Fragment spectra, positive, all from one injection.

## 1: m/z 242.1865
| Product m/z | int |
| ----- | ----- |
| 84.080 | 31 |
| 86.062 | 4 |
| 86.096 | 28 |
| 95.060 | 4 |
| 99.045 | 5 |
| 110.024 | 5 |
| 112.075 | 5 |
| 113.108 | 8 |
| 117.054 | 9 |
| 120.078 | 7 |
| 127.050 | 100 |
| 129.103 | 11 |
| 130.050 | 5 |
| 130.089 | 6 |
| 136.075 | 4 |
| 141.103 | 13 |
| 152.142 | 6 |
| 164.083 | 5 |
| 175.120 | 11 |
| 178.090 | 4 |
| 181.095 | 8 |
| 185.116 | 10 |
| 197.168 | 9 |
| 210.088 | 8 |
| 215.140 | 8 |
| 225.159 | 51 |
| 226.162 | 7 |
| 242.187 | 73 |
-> Ion formula C12H24N3O2+; adduct and structure open. (p = 0.97). RT 0.8 min.

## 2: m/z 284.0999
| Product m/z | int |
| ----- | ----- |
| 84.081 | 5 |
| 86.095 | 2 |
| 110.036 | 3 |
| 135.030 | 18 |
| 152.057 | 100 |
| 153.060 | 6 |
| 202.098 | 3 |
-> Level 2: Guanosine | C10H13N5O5 | [M+H]+ | Nc1nc(=O)c2ncn(C3OC(CO)C(O)C3O)c2[nH]1. RT 0.5 min.

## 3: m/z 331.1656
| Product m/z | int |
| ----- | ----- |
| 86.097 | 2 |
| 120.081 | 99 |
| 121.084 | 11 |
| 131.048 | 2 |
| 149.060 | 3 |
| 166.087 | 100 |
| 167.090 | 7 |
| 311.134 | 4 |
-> Peaks explained: 166.087 C9H12NO2+, 120.081 C8H10N+. Ion formula C18H23N2O4+; adduct and structure open. (p = 1.00). RT 0.7 min.

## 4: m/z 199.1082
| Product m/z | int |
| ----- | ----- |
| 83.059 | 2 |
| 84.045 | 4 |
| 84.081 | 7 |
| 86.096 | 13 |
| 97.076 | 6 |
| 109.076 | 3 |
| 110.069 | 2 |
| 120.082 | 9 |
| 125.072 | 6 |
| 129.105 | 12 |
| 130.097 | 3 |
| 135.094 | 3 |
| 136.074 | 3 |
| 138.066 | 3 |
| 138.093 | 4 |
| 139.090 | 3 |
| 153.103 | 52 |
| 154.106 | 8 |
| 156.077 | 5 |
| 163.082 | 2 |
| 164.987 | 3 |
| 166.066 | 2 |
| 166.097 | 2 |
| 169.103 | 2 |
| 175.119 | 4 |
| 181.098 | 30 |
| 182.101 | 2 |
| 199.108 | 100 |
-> Fragments: 181.098 C9H13N2O2+, 153.103 C8H13N2O+, 120.082 C8H10N+, 86.096 C5H12N+. Ion formula C9H15N2O3+; adduct and structure open. (p = 0.99). RT 0.6 min.

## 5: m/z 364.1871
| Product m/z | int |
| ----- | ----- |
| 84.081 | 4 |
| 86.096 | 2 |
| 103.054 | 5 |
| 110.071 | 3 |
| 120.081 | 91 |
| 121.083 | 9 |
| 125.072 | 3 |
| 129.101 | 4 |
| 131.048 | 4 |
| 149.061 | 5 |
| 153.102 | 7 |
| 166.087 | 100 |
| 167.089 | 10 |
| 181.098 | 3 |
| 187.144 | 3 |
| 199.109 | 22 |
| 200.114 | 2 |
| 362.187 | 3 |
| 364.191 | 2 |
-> Main product ions: 166.087 C9H12NO2+, 120.081 C8H10N+. Likely formula C18H25N3O5 ([M+H]+, ion C18H26N3O5+). (p = 0.97). RT 0.7 min.

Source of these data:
Source: Eggerthella lenta
Mass spectrometer: maXis
Preparation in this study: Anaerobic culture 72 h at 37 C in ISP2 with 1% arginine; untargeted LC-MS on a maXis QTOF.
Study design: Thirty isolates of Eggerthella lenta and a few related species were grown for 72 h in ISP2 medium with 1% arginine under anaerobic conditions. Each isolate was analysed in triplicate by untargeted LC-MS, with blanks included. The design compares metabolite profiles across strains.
Strain: ATCC25559
Medium: ISP2 with 1% arginine
Method: maXis
Setting: anaerobic, 37 C
Time: 72 h
Project: UCSF E lenta cultures of 30 isolates
